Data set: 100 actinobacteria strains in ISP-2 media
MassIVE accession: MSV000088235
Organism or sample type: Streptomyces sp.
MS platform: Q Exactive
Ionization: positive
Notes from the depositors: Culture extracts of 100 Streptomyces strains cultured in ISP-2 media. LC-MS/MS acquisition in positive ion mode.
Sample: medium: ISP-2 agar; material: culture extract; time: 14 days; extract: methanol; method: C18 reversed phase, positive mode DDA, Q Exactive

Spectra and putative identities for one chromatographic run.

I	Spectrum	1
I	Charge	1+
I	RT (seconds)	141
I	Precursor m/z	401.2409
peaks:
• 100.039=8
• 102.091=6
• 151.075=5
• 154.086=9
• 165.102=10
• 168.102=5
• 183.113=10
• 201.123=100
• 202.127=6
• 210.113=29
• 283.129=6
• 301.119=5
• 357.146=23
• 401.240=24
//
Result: Tentative: Bisucaberin (C18H32N4O6, [M+H]+), O=C1CCC(=O)N(O)CCCCCNC(=O)CCC(=O)N(O)CCCCCN1, or a close isomer.
Peak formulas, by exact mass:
100.039 C4H6NO2+
154.086 C8H12NO2+
165.102 C9H13N2O+
168.102 C9H14NO2+
183.113 C9H15N2O2+
201.123 C9H17N2O3+
283.129 C13H19N2O5+ (C5H14N2O lost)
401.240 C18H33N4O6+ (precursor)

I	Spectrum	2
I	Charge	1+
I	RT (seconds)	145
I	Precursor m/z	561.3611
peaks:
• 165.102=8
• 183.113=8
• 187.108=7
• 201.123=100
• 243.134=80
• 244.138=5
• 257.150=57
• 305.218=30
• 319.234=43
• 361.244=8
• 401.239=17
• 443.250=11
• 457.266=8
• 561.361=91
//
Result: [M+H]+ of C25H48N6O8. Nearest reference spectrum deferoxamine, CC(=O)N(O)CCCCCNC(=O)CCC(=O)N(O)CCCCCNC(=O)CCC(=O)N(O)CCCCCN; the fit is partial, so an isomer is as likely.
Peak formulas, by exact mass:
165.102 C9H13N2O+
183.113 C9H15N2O2+
201.123 C9H17N2O3+
243.134 C11H19N2O4+
319.234 C14H31N4O4+
361.244 C16H33N4O5+
401.239 C18H33N4O6+ (C7H16N2O2 lost)
443.250 C20H35N4O7+ (C5H14N2O lost)
561.361 C25H49N6O8+ (precursor)

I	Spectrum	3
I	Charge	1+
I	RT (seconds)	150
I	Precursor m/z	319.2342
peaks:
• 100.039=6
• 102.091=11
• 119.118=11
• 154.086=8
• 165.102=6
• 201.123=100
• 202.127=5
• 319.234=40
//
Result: Ion C14H31N4O4+, likely [M+H]+ of C14H30N4O4; structure open.
Peak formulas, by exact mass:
100.039 C4H6NO2+
102.091 C5H12NO+
119.118 C5H15N2O+
154.086 C8H12NO2+ (C6H19N3O2 lost)
165.102 C9H13N2O+ (C5H18N2O3 lost)
201.123 C9H17N2O3+ (C5H14N2O lost)
319.234 C14H31N4O4+ (precursor)
Ranked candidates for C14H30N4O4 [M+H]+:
NCCCCCN(O)C(=O)CCC(=O)NCCCCCNO (in silico): 0.15
NCCCCCN(O)C(=O)CCC(=O)N(O)CCCCCN (in silico): 0.06
none of these: 0.79

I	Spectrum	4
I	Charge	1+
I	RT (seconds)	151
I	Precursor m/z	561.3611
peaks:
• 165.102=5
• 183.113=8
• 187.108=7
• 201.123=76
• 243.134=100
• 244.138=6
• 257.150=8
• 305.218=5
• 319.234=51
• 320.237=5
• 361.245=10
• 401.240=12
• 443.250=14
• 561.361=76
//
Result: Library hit: deferoxamine; C25H48N6O8; [M+H]+; CC(=O)N(O)CCCCCNC(=O)CCC(=O)N(O)CCCCCNC(=O)CCC(=O)N(O)CCCCCN.
Peak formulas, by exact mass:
165.102 C9H13N2O+
183.113 C9H15N2O2+
201.123 C9H17N2O3+
243.134 C11H19N2O4+
319.234 C14H31N4O4+
361.245 C16H33N4O5+
401.240 C18H33N4O6+ (C7H16N2O2 lost)
443.250 C20H35N4O7+ (C5H14N2O lost)
561.361 C25H49N6O8+ (precursor)

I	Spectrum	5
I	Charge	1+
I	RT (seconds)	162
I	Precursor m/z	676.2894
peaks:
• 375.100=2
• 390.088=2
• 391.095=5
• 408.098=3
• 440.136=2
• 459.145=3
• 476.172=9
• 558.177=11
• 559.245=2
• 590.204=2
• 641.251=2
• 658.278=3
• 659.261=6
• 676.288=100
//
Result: Best formula C34H41ClF3N5O4 as [M+H]+; not identified further.
Peak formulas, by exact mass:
459.145 C25H23ClF3N2O+
558.177 C29H28ClF3N3O3+ (C5H14N2O lost)
590.204 C30H32ClF3N3O4+ (C4H10N2 lost)
641.251 C34H37ClF3N4O3+ (H2O + NH3 lost)
658.278 C34H40ClF3N5O3+ (H2O lost)
659.261 C34H39ClF3N4O4+ (NH3 lost)
676.288 C34H42ClF3N5O4+ (precursor)

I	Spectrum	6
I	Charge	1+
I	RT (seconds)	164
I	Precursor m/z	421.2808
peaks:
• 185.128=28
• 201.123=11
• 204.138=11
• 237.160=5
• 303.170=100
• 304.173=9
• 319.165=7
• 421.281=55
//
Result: Ion C22H37N4O4+, likely [M+H]+ of C22H36N4O4; structure open.
Peak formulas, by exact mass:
185.128 C9H17N2O2+
201.123 C9H17N2O3+
204.138 C13H18NO+
237.160 C13H21N2O2+ (C9H16N2O2 lost)
303.170 C17H23N2O3+ (C5H14N2O lost)
319.165 C17H23N2O4+ (C5H14N2 lost)
421.281 C22H37N4O4+ (precursor)
Ranked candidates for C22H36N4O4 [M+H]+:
NCCCCCN(O)C(=O)CCC(=O)NCCCCCNC(=O)Cc1ccccc1 (in silico): 0.20
none of these: 0.80

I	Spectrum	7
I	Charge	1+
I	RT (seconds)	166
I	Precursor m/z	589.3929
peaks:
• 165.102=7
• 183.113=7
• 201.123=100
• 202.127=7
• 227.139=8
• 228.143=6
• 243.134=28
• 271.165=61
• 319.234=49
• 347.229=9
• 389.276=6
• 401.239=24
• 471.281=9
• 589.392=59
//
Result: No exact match. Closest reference: deferoxamine, CC(=O)N(O)CCCCCNC(=O)CCC(=O)N(O)CCCCCNC(=O)CCC(=O)N(O)CCCCCN ([M+H]+ 561.3606), shifted by +28.0313 (+C2H4). Ion C27H53N6O8+, neutral C27H52N6O8. Treat the relationship as a lead only.
Peak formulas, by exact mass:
165.102 C9H13N2O+
183.113 C9H15N2O2+
201.123 C9H17N2O3+
243.134 C11H19N2O4+
271.165 C13H23N2O4+
319.234 C14H31N4O4+
389.276 C18H37N4O5+
401.239 C18H33N4O6+ (C9H20N2O2 lost)
471.281 C22H39N4O7+ (C5H14N2O lost)
589.392 C27H53N6O8+ (precursor)

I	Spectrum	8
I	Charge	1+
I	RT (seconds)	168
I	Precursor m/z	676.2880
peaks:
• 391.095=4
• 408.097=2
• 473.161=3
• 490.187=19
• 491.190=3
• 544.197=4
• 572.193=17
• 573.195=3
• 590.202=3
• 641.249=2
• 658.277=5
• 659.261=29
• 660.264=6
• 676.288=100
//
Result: C35H37F3N7O4+ fits the precursor and fragments; [M+H]+ of C35H36F3N7O4. Structure not assigned.
Peak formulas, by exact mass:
544.197 C30H25F3N5O2+ (C5H12N2O2 lost)
590.202 C31H27F3N5O4+ (C4H10N2 lost)
641.249 C35H32F3N6O3+ (H2O + NH3 lost)
658.277 C35H35F3N7O3+ (H2O lost)
659.261 C35H34F3N6O4+ (NH3 lost)
676.288 C35H37F3N7O4+ (precursor)

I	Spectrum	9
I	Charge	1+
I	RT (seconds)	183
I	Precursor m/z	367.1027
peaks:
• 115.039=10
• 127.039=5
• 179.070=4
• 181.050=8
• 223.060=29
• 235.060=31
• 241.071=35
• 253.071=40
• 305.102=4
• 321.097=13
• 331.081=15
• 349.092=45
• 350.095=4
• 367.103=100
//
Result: Ion formula C17H19O9+; adduct and structure open.
Peak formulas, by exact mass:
115.039 C5H7O3+
127.039 C6H7O3+
179.070 C10H11O3+ (C7H8O6 lost)
181.050 C9H9O4+ (C8H10O5 lost)
223.060 C11H11O5+ (C6H8O4 lost)
235.060 C12H11O5+ (C5H8O4 lost)
241.071 C11H13O6+ (C6H6O3 lost)
253.071 C12H13O6+ (C5H6O3 lost)
305.102 C16H17O6+ (CH2O3 lost)
321.097 C16H17O7+ (CH2O2 lost)
331.081 C17H15O7+ (2 H2O lost)
349.092 C17H17O8+ (H2O lost)
367.103 C17H19O9+ (precursor)

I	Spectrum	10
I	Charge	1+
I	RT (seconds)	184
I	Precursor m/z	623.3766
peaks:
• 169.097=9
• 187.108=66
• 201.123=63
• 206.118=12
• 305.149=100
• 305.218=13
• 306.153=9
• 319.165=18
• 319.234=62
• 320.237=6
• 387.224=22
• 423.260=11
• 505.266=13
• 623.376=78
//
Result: Ion C30H51N6O8+, likely [M+H]+ of C30H50N6O8; structure open.
Peak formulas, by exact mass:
169.097 C8H13N2O2+
187.108 C8H15N2O3+
201.123 C9H17N2O3+
206.118 C12H16NO2+
305.218 C13H29N4O4+
319.234 C14H31N4O4+
387.224 C17H31N4O6+
423.260 C21H35N4O5+
505.266 C25H37N4O7+ (C5H14N2O lost)
623.376 C30H51N6O8+ (precursor)
Ranked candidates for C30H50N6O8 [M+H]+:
NCCCCCN(O)C(=O)CCC(=O)NCCCCCN(O)C(=O)CCC(=O)NCCCCN(O)C(=O)Cc1ccccc1 (in silico): 0.18
NCCCCCN(O)C(=O)CC(=O)NCCCCCN(O)C(=O)CCC(=O)NCCCCCN(O)C(=O)Cc1ccccc1: 0.05
none of these: 0.77

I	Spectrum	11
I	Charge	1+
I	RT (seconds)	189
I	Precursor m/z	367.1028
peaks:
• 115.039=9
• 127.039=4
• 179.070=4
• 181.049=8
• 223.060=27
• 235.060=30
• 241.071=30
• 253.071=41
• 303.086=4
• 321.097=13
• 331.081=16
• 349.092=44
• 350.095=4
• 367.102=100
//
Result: Ion formula C17H19O9+; adduct and structure open.
Peak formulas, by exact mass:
115.039 C5H7O3+
127.039 C6H7O3+
179.070 C10H11O3+ (C7H8O6 lost)
181.049 C9H9O4+ (C8H10O5 lost)
223.060 C11H11O5+ (C6H8O4 lost)
235.060 C12H11O5+ (C5H8O4 lost)
241.071 C11H13O6+ (C6H6O3 lost)
253.071 C12H13O6+ (C5H6O3 lost)
303.086 C16H15O6+ (CH2O2 + H2O lost)
321.097 C16H17O7+ (CH2O2 lost)
331.081 C17H15O7+ (2 H2O lost)
349.092 C17H17O8+ (H2O lost)
367.102 C17H19O9+ (precursor)

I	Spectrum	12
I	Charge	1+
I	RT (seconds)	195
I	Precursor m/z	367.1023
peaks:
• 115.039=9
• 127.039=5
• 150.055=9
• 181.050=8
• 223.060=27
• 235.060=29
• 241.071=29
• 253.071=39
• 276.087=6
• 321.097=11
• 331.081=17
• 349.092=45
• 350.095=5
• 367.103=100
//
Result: Ion formula C17H19O9+; adduct and structure open.
Peak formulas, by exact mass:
115.039 C5H7O3+
127.039 C6H7O3+
181.050 C9H9O4+ (C8H10O5 lost)
223.060 C11H11O5+ (C6H8O4 lost)
235.060 C12H11O5+ (C5H8O4 lost)
241.071 C11H13O6+ (C6H6O3 lost)
253.071 C12H13O6+ (C5H6O3 lost)
321.097 C16H17O7+ (CH2O2 lost)
331.081 C17H15O7+ (2 H2O lost)
349.092 C17H17O8+ (H2O lost)
367.103 C17H19O9+ (precursor)
